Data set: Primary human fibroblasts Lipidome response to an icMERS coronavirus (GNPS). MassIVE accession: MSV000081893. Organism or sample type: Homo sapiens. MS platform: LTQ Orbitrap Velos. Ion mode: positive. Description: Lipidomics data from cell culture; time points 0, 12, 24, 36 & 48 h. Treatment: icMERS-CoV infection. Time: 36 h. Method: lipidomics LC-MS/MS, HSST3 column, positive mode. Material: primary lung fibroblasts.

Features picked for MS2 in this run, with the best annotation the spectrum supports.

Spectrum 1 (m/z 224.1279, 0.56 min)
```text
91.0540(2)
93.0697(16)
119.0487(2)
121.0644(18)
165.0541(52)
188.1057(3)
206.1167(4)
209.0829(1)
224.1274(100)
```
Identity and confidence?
The ion is C12H18NO3+. Confidence 1.00.
Peak formulas, by exact mass: 93.0697 C7H9+; 121.0644 C8H9O+; 165.0541 C9H9O3+ (loss of C3H9N); 188.1057 C12H14NO+ (loss of 2 H2O); 206.1167 C12H16NO2+ (loss of H2O); 224.1274 C12H18NO3+ precursor

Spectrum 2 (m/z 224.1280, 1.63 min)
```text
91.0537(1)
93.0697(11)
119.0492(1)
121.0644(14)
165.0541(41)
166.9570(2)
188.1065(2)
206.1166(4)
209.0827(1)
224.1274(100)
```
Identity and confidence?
The ion is C12H18NO3+. Confidence 1.00.
Peak formulas, by exact mass: 93.0697 C7H9+; 121.0644 C8H9O+; 165.0541 C9H9O3+ (loss of C3H9N); 188.1065 C12H14NO+ (loss of 2 H2O); 206.1166 C12H16NO2+ (loss of H2O); 224.1274 C12H18NO3+ precursor

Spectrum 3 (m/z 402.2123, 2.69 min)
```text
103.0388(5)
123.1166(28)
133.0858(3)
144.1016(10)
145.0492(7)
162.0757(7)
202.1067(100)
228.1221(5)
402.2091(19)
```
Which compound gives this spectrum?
C19H32NO8+; most likely C19H31NO8 as [M+H]+. No structure assigned. Likely class: Carboxylic acids and derivatives. Confidence 0.96.
Peak formulas, by exact mass: 103.0388 C4H7O3+; 123.1166 C9H15+; 144.1016 C7H14NO2+; 145.0492 C6H9O4+; 162.0757 C6H12NO4+; 202.1067 C9H16NO4+; 228.1221 C11H18NO4+; 402.2091 C19H32NO8+ precursor
Structure candidates for C19H31NO8 [M+H]+, most likely first: CC1(C)CC(OC(=O)CCC(=O)O)CC(C)(C)N1CCOC(=O)CCC(=O)O (in silico): 0.22; something else: 0.78

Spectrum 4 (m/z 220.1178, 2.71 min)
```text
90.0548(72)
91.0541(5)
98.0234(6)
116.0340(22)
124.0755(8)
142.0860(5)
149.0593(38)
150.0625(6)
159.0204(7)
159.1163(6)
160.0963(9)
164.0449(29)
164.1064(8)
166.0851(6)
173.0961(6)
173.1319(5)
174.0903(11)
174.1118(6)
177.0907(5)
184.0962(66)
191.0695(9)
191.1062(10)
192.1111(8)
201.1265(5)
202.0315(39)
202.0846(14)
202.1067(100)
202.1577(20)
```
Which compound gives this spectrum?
C9H18NO5+; most likely C9H17NO5 as [M+H]+. No structure assigned. Confidence 0.94.
Peak formulas, by exact mass: 90.0548 C3H8NO2+; 91.0541 C7H7+; 98.0234 C4H4NO2+; 116.0340 C4H6NO3+; 124.0755 C7H10NO+ (loss of C2H8O4); 142.0860 C7H12NO2+ (loss of C2H6O3); 149.0593 C9H9O2+ (loss of H9NO3); 160.0963 C7H14NO3+ (loss of C2H4O2); 166.0851 C9H12NO2+ (loss of 3 H2O); 174.1118 C8H16NO3+ (loss of CH2O2); 184.0962 C9H14NO3+ (loss of 2 H2O); 202.1067 C9H16NO4+ (loss of H2O)
Structure candidates for C9H17NO5 [M+H]+, most likely first: pantothenic acid, CC(C)(CO)C(O)C(=O)NCCC(=O)O: 0.49; something else: 0.51

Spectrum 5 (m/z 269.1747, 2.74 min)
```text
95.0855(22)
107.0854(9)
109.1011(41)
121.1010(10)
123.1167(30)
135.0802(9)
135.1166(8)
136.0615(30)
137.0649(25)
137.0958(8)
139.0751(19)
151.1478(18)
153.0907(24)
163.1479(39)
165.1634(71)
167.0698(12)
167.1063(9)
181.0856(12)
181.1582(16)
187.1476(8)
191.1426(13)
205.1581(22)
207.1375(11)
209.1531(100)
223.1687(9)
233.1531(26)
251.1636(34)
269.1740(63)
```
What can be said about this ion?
The ion is C15H25O4+. Confidence 0.99.
Peak formulas, by exact mass: 95.0855 C7H11+; 107.0854 C8H11+; 109.1011 C8H13+; 121.1010 C9H13+; 123.1167 C9H15+; 135.0802 C9H11O+; 135.1166 C10H15+; 137.0958 C9H13O+; 139.0751 C8H11O2+; 151.1478 C11H19+; 153.0907 C9H13O2+; 163.1479 C12H19+; 165.1634 C12H21+; 167.0698 C9H11O3+; 167.1063 C10H15O2+; 181.0856 C10H13O3+ (loss of C5H12O); 181.1582 C12H21O+ (loss of C3H4O3); 187.1476 C14H19+ (loss of CH6O4); 191.1426 C13H19O+ (loss of C2H6O3); 205.1581 C14H21O+ (loss of CH2O2 + H2O); 207.1375 C13H19O2+ (loss of C2H6O2); 209.1531 C13H21O2+ (loss of C2H4O2); 223.1687 C14H23O2+ (loss of CH2O2); 233.1531 C15H21O2+ (loss of 2 H2O); 251.1636 C15H23O3+ (loss of H2O); 269.1740 C15H25O4+ precursor

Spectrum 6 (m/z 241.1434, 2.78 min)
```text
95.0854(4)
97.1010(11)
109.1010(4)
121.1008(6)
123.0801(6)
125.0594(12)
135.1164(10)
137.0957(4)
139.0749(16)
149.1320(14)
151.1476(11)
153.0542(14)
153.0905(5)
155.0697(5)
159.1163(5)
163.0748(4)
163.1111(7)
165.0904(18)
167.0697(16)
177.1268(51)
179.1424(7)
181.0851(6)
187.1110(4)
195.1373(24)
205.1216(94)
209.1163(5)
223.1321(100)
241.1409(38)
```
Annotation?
Level 3: related to the [M+H]+ ion of Loliolide, CC1(C)CC(O)CC2(C)OC(=O)C=C12, with +C2H4O (+44.0262 Da). So [M+H]+ of C13H20O4. The link is tentative.
Peak formulas, by exact mass: 95.0854 C7H11+; 109.1010 C8H13+; 123.0801 C8H11O+; 135.1164 C10H15+; 137.0957 C9H13O+; 139.0749 C8H11O2+; 153.0905 C9H13O2+ (loss of C4H8O2); 163.0748 C10H11O2+ (loss of C3H10O2); 163.1111 C11H15O+ (loss of C2H6O3); 165.0904 C10H13O2+ (loss of C3H8O2); 167.0697 C9H11O3+ (loss of C4H10O); 177.1268 C12H17O+ (loss of CH2O2 + H2O); 179.1424 C12H19O+ (loss of CH2O3); 181.0851 C10H13O3+ (loss of C3H8O); 187.1110 C13H15O+ (loss of 3 H2O); 195.1373 C12H19O2+ (loss of CH2O2); 205.1216 C13H17O2+ (loss of 2 H2O); 223.1321 C13H19O3+ (loss of H2O); 241.1409 C13H21O4+ precursor

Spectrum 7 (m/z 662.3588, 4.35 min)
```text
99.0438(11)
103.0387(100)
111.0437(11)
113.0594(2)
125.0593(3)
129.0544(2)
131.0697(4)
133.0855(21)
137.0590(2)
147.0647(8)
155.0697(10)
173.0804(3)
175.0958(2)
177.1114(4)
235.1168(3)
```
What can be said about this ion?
C28H56NO16+; most likely C28H52O16 as [M+NH4]+. No structure assigned. Confidence 0.96.
Peak formulas, by exact mass: 99.0438 C5H7O2+; 103.0387 C4H7O3+; 111.0437 C6H7O2+; 133.0855 C6H13O3+; 147.0647 C6H11O4+; 155.0697 C8H11O3+
Structure candidates for C28H52O16 [M+NH4]+, most likely first: O=C(O)CCCCC(=O)OCCOCCOCCOCCOCCOCCOCCOCCOCCOCCOCC(=O)O: 0.10; something else: 0.90

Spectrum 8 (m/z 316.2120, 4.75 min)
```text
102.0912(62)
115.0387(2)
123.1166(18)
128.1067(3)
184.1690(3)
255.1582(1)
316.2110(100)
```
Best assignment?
C16H30NO5+; most likely C16H29NO5 as [M+H]+. No structure assigned. Confidence 0.90.
Peak formulas, by exact mass: 102.0912 C5H12NO+; 115.0387 C5H7O3+; 123.1166 C9H15+; 128.1067 C7H14NO+; 184.1690 C11H22NO+; 316.2110 C16H30NO5+ precursor
Structure candidates for C16H29NO5 [M+H]+, most likely first: COC(=O)CCC(=O)OCCN1C(C)(C)CC(O)CC1(C)C: 0.11; CC1(C)CC(OC(=O)CCCC(=O)O)CC(C)(C)N1CCO (in silico): 0.03; COC(=O)CCC(=O)OC1CC(C)(C)N(CCO)C(C)(C)C1 (in silico): 0.03; something else: 0.83

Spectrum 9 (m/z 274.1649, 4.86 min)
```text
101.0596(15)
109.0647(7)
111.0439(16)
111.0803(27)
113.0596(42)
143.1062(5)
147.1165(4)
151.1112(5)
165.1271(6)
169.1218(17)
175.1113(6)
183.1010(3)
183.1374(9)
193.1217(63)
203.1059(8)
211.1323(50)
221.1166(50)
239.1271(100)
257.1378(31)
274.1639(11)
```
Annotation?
C13H24NO5+; most likely C13H20O5 as [M+NH4]+. No structure assigned. Confidence 0.99.
Peak formulas, by exact mass: 101.0596 C5H9O2+; 109.0647 C7H9O+; 111.0439 C6H7O2+; 111.0803 C7H11O+; 113.0596 C6H9O2+; 143.1062 C8H15O2+; 147.1165 C11H15+; 151.1112 C10H15O+; 165.1271 C11H17O+; 169.1218 C10H17O2+; 175.1113 C12H15O+ (loss of CH9NO4); 183.1374 C11H19O2+ (loss of C2H5NO3); 193.1217 C12H17O2+ (loss of CH7NO3); 203.1059 C13H15O2+ (loss of H9NO3); 211.1323 C12H19O3+ (loss of CH5NO2); 221.1166 C13H17O3+ (loss of 2 H2O + NH3); 239.1271 C13H19O4+ (loss of H2O + NH3); 257.1378 C13H21O5+ (loss of NH3); 274.1639 C13H24NO5+ precursor
Structure candidates for C13H20O5 [M+NH4]+, most likely first: CC1CC(C)(C2OC(=O)C(C)C(O)C2C)OC1=O: 0.37; CC(=O)C1(C)CC2(O)CC(C)(C(C)=O)OC2(C)O1: 0.08; something else: 0.55

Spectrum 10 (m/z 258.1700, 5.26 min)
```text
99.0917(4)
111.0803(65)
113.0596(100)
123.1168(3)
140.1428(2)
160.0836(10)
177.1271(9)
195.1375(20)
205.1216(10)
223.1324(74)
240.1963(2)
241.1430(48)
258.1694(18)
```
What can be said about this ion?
The ion is C13H24NO4+. Likely class: Lactones. Confidence 1.00.
Peak formulas, by exact mass: 111.0803 C7H11O+; 113.0596 C6H9O2+; 177.1271 C12H17O+ (loss of CH7NO3); 195.1375 C12H19O2+ (loss of CH5NO2); 205.1216 C13H17O2+ (loss of 2 H2O + NH3); 223.1324 C13H19O3+ (loss of H2O + NH3); 241.1430 C13H21O4+ (loss of NH3); 258.1694 C13H24NO4+ precursor

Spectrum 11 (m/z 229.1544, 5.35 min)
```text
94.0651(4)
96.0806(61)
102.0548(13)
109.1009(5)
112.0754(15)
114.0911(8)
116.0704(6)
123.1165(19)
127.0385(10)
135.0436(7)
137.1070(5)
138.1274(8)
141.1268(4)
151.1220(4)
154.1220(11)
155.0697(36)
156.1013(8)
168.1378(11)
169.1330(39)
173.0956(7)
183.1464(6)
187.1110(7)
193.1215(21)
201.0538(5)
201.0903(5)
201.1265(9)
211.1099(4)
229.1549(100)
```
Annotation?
C11H21N2O3+; most likely C11H20N2O3 as [M+H]+. No structure assigned. Confidence 0.87.
Peak formulas, by exact mass: 94.0651 C6H8N+; 96.0806 C6H10N+; 102.0548 C4H8NO2+; 109.1009 C8H13+; 112.0754 C6H10NO+; 114.0911 C6H12NO+; 116.0704 C5H10NO2+; 123.1165 C9H15+; 127.0385 C6H7O3+; 137.1070 C8H13N2+ (loss of C3H8O3); 138.1274 C9H16N+ (loss of C2H5NO3); 141.1268 C9H17O+ (loss of C2H4N2O2); 151.1220 C9H15N2+ (loss of C2H6O3); 154.1220 C9H16NO+ (loss of C2H5NO2); 155.0697 C8H11O3+ (loss of C3H10N2); 156.1013 C8H14NO2+ (loss of C3H7NO); 168.1378 C10H18NO+ (loss of CH3NO2); 169.1330 C9H17N2O+ (loss of C2H4O2); 229.1549 C11H21N2O3+ precursor

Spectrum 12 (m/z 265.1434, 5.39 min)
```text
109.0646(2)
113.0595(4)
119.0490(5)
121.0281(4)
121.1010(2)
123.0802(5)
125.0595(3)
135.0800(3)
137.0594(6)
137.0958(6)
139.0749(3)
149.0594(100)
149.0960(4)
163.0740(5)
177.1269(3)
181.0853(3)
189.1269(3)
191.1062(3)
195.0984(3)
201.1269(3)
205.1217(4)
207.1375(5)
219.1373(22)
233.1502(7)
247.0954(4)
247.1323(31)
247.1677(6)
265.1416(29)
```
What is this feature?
The ion is C15H21O4+. Confidence 1.00.
Peak formulas, by exact mass: 119.0490 C8H7O+; 121.0281 C7H5O2+; 123.0802 C8H11O+; 137.0594 C8H9O2+; 137.0958 C9H13O+; 149.0594 C9H9O2+; 163.0740 C10H11O2+; 205.1217 C13H17O2+ (loss of C2H4O2); 207.1375 C13H19O2+ (loss of C2H2O2); 219.1373 C14H19O2+ (loss of CH2O2); 247.1323 C15H19O3+ (loss of H2O); 265.1416 C15H21O4+ precursor
